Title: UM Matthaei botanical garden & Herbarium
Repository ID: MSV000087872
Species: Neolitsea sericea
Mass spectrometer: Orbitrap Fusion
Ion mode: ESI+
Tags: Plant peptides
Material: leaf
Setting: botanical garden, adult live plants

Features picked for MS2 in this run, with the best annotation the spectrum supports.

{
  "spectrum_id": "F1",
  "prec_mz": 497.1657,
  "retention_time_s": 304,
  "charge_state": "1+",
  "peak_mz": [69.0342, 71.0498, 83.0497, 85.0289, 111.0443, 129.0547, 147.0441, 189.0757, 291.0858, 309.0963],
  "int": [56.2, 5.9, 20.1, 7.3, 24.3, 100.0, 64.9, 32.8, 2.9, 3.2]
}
Ion formula C23H29O12+; adduct and structure open.
Peak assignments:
69.0342: C4H5O+
71.0498: C4H7O+
83.0497: C5H7O+
85.0289: C4H5O2+
111.0443: C6H7O2+
129.0547: C6H9O3+
147.0441: C9H7O2+
189.0757: C8H13O5+

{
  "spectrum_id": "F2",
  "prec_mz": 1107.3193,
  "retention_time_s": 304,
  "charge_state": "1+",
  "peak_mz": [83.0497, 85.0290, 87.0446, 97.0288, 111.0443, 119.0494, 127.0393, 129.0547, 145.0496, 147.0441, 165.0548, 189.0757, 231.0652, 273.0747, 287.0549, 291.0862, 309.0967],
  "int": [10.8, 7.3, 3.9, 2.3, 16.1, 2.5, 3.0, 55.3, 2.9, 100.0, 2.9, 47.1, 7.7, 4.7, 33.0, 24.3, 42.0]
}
Ion formula C50H59O28+; adduct and structure open. Likely class: Flavonoids.
Peak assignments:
83.0497: C5H7O+
85.0290: C4H5O2+
111.0443: C6H7O2+
129.0547: C6H9O3+
147.0441: C9H7O2+
189.0757: C8H13O5+
231.0652: C13H11O4+
287.0549: C15H11O6+
291.0862: C15H15O6+
309.0967: C15H17O7+

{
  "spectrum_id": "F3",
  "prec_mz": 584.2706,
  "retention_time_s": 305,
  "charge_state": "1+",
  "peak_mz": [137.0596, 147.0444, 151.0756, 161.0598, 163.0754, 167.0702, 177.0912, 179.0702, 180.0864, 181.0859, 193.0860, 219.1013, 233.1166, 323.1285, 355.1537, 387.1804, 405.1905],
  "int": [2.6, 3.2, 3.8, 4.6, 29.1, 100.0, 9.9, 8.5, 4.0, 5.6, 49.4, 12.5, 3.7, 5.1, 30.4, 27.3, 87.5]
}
C28H42NO12+; most likely C28H38O12 as [M+NH4]+. No structure assigned.
Peak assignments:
161.0598: C10H9O2+
163.0754: C10H11O2+
167.0702: C9H11O3+
177.0912: C11H13O2+
179.0702: C10H11O3+
181.0859: C10H13O3+
193.0860: C11H13O3+
219.1013: C13H15O3+
387.1804: C22H27O6+
405.1905: C22H29O7+

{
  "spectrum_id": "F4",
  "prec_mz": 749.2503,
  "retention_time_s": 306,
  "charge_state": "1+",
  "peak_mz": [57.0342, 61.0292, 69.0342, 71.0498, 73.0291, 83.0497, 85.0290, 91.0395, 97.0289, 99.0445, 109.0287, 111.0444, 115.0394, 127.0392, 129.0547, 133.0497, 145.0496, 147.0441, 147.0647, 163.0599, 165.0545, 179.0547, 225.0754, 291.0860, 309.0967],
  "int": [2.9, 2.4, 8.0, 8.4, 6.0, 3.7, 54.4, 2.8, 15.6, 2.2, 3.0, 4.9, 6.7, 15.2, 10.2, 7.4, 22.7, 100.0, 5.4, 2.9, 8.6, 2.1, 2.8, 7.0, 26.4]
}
Ion formula C32H45O20+; adduct and structure open.
Peak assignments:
69.0342: C4H5O+
71.0498: C4H7O+
73.0291: C3H5O2+
85.0290: C4H5O2+
97.0289: C5H5O2+
111.0444: C6H7O2+
115.0394: C5H7O3+
127.0392: C6H7O3+
129.0547: C6H9O3+
133.0497: C5H9O4+
145.0496: C6H9O4+
147.0441: C9H7O2+
147.0647: C6H11O4+
165.0545: C9H9O3+
291.0860: C15H15O6+
309.0967: C15H17O7+

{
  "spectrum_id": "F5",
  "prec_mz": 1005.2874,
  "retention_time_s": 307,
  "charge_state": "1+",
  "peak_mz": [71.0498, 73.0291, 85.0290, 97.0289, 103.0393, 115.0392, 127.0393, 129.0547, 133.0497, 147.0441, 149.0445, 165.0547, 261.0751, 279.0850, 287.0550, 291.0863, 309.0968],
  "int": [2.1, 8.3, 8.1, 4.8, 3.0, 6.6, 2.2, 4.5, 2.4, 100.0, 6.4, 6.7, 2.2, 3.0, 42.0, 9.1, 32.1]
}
Ion formula C46H53O25+; adduct and structure open. Likely class: Flavonoids.
Peak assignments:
73.0291: C3H5O2+
85.0290: C4H5O2+
97.0289: C5H5O2+
115.0392: C5H7O3+
129.0547: C6H9O3+
147.0441: C9H7O2+
149.0445: C5H9O5+
165.0547: C9H9O3+
287.0550: C15H11O6+
291.0863: C15H15O6+
309.0968: C15H17O7+

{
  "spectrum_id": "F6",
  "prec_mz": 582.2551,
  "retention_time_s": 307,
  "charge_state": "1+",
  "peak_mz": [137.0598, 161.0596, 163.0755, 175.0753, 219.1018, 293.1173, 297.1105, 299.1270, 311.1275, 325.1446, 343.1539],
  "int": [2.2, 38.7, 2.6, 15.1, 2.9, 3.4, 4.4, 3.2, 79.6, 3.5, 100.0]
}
C28H40NO12+; most likely C28H36O12 as [M+NH4]+. No structure assigned.
Peak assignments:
161.0596: C10H9O2+
175.0753: C11H11O2+
311.1275: C19H19O4+
343.1539: C20H23O5+

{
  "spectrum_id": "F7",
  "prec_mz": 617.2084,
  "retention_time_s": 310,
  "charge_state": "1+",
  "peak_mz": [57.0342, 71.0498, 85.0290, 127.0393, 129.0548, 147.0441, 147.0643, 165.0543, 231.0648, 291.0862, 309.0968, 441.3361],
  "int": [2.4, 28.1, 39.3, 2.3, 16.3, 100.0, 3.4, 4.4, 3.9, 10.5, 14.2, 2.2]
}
Ion formula C27H37O16+; adduct and structure open.
Peak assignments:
71.0498: C4H7O+
85.0290: C4H5O2+
129.0548: C6H9O3+
147.0441: C9H7O2+
165.0543: C9H9O3+
291.0862: C15H15O6+
309.0968: C15H17O7+

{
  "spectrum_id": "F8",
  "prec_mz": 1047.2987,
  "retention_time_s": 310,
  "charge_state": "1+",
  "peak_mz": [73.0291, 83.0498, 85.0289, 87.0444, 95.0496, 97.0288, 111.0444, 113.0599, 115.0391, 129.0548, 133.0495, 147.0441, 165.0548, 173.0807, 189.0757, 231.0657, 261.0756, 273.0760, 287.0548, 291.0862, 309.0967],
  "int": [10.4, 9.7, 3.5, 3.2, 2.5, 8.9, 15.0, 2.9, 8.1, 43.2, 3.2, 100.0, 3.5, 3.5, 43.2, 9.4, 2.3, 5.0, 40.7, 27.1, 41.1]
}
Ion formula C48H55O26+; adduct and structure open. Likely class: Flavonoids.
Peak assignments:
73.0291: C3H5O2+
83.0498: C5H7O+
97.0288: C5H5O2+
111.0444: C6H7O2+
115.0391: C5H7O3+
129.0548: C6H9O3+
147.0441: C9H7O2+
189.0757: C8H13O5+
231.0657: C13H11O4+
273.0760: C15H13O5+
287.0548: C15H11O6+
291.0862: C15H15O6+
309.0967: C15H17O7+

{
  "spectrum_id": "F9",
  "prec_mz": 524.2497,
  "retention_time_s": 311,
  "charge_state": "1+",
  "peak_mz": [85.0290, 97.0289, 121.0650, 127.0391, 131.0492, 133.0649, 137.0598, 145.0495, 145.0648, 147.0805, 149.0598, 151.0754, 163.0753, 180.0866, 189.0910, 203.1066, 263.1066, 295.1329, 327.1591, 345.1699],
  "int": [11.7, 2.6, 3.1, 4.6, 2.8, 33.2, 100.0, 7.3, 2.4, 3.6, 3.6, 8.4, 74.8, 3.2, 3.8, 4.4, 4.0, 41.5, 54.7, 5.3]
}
C26H38NO10+; most likely C26H34O10 as [M+NH4]+. No structure assigned.
Peak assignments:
85.0290: C4H5O2+
127.0391: C6H7O3+
133.0649: C9H9O+
137.0598: C8H9O2+
145.0495: C6H9O4+
151.0754: C9H11O2+
163.0753: C10H11O2+
203.1066: C13H15O2+
263.1066: C18H15O2+
327.1591: C20H23O4+
345.1699: C20H25O5+

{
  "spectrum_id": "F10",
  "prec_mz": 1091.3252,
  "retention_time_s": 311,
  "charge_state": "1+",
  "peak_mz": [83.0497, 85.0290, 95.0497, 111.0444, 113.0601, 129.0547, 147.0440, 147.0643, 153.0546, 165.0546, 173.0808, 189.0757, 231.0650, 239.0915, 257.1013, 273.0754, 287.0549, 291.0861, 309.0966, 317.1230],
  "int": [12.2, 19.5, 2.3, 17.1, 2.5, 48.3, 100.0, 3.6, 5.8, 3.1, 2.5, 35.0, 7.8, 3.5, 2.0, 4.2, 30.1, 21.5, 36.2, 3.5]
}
Ion formula C50H59O27+; adduct and structure open. Likely class: Flavonoids.
Peak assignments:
83.0497: C5H7O+
85.0290: C4H5O2+
111.0444: C6H7O2+
129.0547: C6H9O3+
147.0440: C9H7O2+
153.0546: C8H9O3+
189.0757: C8H13O5+
231.0650: C13H11O4+
273.0754: C15H13O5+
287.0549: C15H11O6+
291.0861: C15H15O6+
309.0966: C15H17O7+

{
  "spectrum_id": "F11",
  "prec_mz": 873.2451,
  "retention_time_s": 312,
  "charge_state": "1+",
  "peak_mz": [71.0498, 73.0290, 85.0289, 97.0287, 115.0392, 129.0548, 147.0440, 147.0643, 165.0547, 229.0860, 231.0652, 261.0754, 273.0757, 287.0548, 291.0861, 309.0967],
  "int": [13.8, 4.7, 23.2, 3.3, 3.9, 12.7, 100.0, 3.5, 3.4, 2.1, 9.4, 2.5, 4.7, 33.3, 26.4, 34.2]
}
camellikaempferoside A, CC1OC(OCC2OC(Oc3c(-c4ccc(O)cc4)oc4cc(O)cc(O)c4c3=O)C(OC(=O)C=Cc3ccc(O)cc3)C(OC3OCC(O)C(O)C3O)C2O)C(O)C(O)C1O or a close isomer (C41H44O21, [M+H]+). Likely class: Flavonoids.
Structure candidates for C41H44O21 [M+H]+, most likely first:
11% camellikaempferoside A, CC1OC(OCC2OC(Oc3c(-c4ccc(O)cc4)oc4cc(O)cc(O)c4c3=O)C(OC(=O)C=Cc3ccc(O)cc3)C(OC3OCC(O)C(O)C3O)C2O)C(O)C(O)C1O
9% CC1OC(Oc2cc(O)c3c(=O)c(OC4OCC(O)C(O)C4OC4OC(COC(=O)C=Cc5ccc(O)cc5)C(O)C(O)C4O)c(-c4ccc(O)cc4)oc3c2)C(O)C(O)C1O
7% CC1OC(OC2C(Oc3c(-c4ccc(O)cc4)oc4cc(OC5OC(CO)C(O)C5O)cc(O)c4c3=O)OC(CO)C(O)C2OC(=O)C=Cc2ccc(O)cc2)C(O)C(O)C1O (in silico)
73% none of these
Peak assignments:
71.0498: C4H7O+
73.0290: C3H5O2+
85.0289: C4H5O2+
129.0548: C6H9O3+
147.0440: C9H7O2+
231.0652: C13H11O4+
273.0757: C15H13O5+
287.0548: C15H11O6+
291.0861: C15H15O6+
309.0967: C15H17O7+

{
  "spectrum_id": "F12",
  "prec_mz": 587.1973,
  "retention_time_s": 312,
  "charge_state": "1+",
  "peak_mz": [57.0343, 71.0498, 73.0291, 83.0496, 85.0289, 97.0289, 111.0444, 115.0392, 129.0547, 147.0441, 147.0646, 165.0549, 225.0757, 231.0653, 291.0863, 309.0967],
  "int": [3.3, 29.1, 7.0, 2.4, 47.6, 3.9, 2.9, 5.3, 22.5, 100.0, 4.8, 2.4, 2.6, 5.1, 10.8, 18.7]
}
Ion formula C26H35O15+; adduct and structure open.
Peak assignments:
71.0498: C4H7O+
73.0291: C3H5O2+
85.0289: C4H5O2+
115.0392: C5H7O3+
129.0547: C6H9O3+
147.0441: C9H7O2+
147.0646: C6H11O4+
231.0653: C13H11O4+
291.0863: C15H15O6+
309.0967: C15H17O7+

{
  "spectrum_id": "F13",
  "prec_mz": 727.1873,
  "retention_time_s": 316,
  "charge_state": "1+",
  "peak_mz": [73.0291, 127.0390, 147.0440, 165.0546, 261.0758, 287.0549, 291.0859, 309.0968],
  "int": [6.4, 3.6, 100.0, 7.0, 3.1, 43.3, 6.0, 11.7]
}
Ion formula C35H35O17+; adduct and structure open. Likely class: Flavonoids.
Peak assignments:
73.0291: C3H5O2+
147.0440: C9H7O2+
165.0546: C9H9O3+
287.0549: C15H11O6+
291.0859: C15H15O6+
309.0968: C15H17O7+

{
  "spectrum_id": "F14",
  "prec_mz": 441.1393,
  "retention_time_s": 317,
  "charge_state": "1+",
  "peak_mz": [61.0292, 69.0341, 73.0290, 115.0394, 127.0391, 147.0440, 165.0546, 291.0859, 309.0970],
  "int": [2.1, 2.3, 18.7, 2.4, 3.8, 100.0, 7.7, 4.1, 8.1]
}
Ion formula C20H25O11+; adduct and structure open. Likely class: Cinnamic acids and derivatives.
Peak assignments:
73.0290: C3H5O2+
147.0440: C9H7O2+
165.0546: C9H9O3+
291.0859: C15H15O6+
309.0970: C15H17O7+

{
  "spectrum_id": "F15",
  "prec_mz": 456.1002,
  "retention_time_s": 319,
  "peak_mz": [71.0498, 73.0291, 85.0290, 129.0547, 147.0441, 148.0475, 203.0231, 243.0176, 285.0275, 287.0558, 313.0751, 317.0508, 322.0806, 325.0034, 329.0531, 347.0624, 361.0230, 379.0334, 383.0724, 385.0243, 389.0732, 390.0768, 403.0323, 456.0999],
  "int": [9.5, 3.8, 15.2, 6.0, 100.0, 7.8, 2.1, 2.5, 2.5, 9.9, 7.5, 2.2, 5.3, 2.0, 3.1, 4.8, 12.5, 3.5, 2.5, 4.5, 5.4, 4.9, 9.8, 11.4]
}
No annotation.

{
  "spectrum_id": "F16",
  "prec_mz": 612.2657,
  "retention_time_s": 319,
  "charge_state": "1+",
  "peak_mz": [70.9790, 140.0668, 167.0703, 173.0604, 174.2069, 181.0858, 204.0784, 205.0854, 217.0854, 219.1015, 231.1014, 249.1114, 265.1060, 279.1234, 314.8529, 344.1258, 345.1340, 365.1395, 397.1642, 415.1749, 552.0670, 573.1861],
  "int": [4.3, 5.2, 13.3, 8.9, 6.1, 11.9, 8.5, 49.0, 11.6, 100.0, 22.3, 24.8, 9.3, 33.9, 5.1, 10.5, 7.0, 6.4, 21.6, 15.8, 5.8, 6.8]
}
C29H42NO13+; most likely C29H38O13 as [M+NH4]+. No structure assigned. Likely class: Lignan glycosides.
Structure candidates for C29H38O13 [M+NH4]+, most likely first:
18% COc1cc(C2OCC3C(c4cc(OC)c(OC5OC(CO)C(O)C(O)C5O)c(OC)c4)OCC23)cc(OC)c1OC
3% COc1cc(C2OCC3C(c4cc(OC)c(OC)c(OC5OC(CO)C(O)C(O)C5O)c4)OCC23)cc(OC)c1OC (in silico)
79% none of these
Peak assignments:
167.0703: C9H11O3+
173.0604: C11H9O2+
181.0858: C10H13O3+
205.0854: C12H13O3+
217.0854: C13H13O3+
219.1015: C13H15O3+
231.1014: C14H15O3+
249.1114: C14H17O4+
279.1234: C15H19O5+
344.1258: C19H20O6+•
345.1340: C19H21O6+
415.1749: C23H27O7+

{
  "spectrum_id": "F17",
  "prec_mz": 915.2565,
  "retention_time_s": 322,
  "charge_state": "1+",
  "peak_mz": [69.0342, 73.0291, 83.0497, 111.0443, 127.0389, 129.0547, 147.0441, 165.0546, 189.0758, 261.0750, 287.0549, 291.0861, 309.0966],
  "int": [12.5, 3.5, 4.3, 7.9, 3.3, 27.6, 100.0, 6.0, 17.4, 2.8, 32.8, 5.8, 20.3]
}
Ion formula C43H47O22+; adduct and structure open. Likely class: Flavonoids.
Peak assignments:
69.0342: C4H5O+
83.0497: C5H7O+
111.0443: C6H7O2+
129.0547: C6H9O3+
147.0441: C9H7O2+
165.0546: C9H9O3+
189.0758: C8H13O5+
287.0549: C15H11O6+
291.0861: C15H15O6+
309.0966: C15H17O7+

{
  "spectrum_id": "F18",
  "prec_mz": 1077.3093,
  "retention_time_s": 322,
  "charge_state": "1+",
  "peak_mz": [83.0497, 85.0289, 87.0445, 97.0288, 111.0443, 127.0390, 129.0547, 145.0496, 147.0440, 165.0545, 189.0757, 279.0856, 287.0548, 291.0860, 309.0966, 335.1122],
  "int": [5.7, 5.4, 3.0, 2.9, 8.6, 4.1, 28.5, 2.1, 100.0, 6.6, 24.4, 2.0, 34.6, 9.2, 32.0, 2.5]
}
Ion formula C49H57O27+; adduct and structure open. Likely class: Flavonoids.
Peak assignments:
83.0497: C5H7O+
85.0289: C4H5O2+
111.0443: C6H7O2+
127.0390: C6H7O3+
129.0547: C6H9O3+
147.0440: C9H7O2+
165.0545: C9H9O3+
189.0757: C8H13O5+
287.0548: C15H11O6+
291.0860: C15H15O6+
309.0966: C15H17O7+

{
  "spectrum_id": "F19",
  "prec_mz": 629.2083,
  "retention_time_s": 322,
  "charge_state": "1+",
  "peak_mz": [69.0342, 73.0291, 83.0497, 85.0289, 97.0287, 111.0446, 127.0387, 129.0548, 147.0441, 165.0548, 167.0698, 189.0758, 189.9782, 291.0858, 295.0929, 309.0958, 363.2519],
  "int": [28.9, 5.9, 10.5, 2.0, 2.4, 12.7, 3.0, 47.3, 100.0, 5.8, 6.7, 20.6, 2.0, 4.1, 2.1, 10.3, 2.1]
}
Ion formula C28H37O16+; adduct and structure open.
Peak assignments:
69.0342: C4H5O+
73.0291: C3H5O2+
83.0497: C5H7O+
111.0446: C6H7O2+
129.0548: C6H9O3+
147.0441: C9H7O2+
165.0548: C9H9O3+
167.0698: C9H11O3+
189.0758: C8H13O5+
291.0858: C15H15O6+

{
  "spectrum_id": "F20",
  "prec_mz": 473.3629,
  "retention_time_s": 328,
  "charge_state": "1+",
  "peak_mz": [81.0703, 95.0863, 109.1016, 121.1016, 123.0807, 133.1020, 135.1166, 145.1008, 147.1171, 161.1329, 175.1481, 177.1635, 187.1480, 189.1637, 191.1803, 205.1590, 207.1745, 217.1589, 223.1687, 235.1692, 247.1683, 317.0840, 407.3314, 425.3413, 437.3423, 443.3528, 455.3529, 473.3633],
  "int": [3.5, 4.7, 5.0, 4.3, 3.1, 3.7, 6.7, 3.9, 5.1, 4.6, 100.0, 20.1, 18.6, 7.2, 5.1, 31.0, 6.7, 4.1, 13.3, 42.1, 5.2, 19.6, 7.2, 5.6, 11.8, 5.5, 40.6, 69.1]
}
Ion formula C30H49O4+; adduct and structure open. Likely class: Prenol lipids.
Peak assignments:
95.0863: C7H11+
109.1016: C8H13+
121.1016: C9H13+
135.1166: C10H15+
147.1171: C11H15+
161.1329: C12H17+
175.1481: C13H19+
177.1635: C13H21+
187.1480: C14H19+
189.1637: C14H21+
191.1803: C14H23+
205.1590: C14H21O+
207.1745: C14H23O+
217.1589: C15H21O+
223.1687: C14H23O2+
235.1692: C15H23O2+
407.3314: C29H43O+ (loss of CH6O3)
425.3413: C29H45O2+ (loss of CH4O2)
437.3423: C30H45O2+ (loss of 2 H2O)
443.3528: C29H47O3+ (loss of CH2O)
455.3529: C30H47O3+ (loss of H2O)
473.3633: C30H49O4+ (precursor)

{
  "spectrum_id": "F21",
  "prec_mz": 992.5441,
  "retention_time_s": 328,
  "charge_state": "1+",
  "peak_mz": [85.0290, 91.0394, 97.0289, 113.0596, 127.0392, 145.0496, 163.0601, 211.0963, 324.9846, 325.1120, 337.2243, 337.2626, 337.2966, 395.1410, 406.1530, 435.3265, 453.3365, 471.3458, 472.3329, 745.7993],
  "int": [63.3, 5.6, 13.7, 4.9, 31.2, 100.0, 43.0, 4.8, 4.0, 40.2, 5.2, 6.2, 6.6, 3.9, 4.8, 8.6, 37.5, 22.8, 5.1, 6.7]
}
C48H82NO20+; most likely C48H78O20 as [M+NH4]+. No structure assigned. Likely class: Prenol lipids.
Peak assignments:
85.0290: C4H5O2+
91.0394: C3H7O3+
97.0289: C5H5O2+
113.0596: C6H9O2+
127.0392: C6H7O3+
145.0496: C6H9O4+
163.0601: C6H11O5+
211.0963: C11H15O4+
435.3265: C30H43O2+
453.3365: C30H45O3+
471.3458: C30H47O4+

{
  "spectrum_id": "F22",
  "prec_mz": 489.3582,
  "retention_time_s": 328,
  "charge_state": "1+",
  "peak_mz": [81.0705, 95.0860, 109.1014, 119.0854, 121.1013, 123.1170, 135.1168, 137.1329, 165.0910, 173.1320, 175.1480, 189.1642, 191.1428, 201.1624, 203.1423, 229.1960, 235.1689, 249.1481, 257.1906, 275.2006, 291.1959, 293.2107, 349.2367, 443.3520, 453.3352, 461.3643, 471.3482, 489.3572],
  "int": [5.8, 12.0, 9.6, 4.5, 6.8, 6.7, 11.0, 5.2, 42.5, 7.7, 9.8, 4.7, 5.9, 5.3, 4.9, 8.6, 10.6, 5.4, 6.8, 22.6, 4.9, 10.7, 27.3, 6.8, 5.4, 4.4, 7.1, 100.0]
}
Ion formula C30H49O5+; adduct and structure open.
Peak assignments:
81.0705: C6H9+
95.0860: C7H11+
109.1014: C8H13+
119.0854: C9H11+
121.1013: C9H13+
123.1170: C9H15+
135.1168: C10H15+
137.1329: C10H17+
165.0910: C10H13O2+
173.1320: C13H17+
175.1480: C13H19+
189.1642: C14H21+
191.1428: C13H19O+
203.1423: C14H19O+
229.1960: C17H25+
235.1689: C15H23O2+
249.1481: C15H21O3+
257.1906: C18H25O+
275.2006: C18H27O2+
291.1959: C18H27O3+
293.2107: C18H29O3+
349.2367: C21H33O4+
443.3520: C29H47O3+ (loss of CH2O2)
461.3643: C29H49O4+ (loss of CO)
471.3482: C30H47O4+ (loss of H2O)
489.3572: C30H49O5+ (precursor)
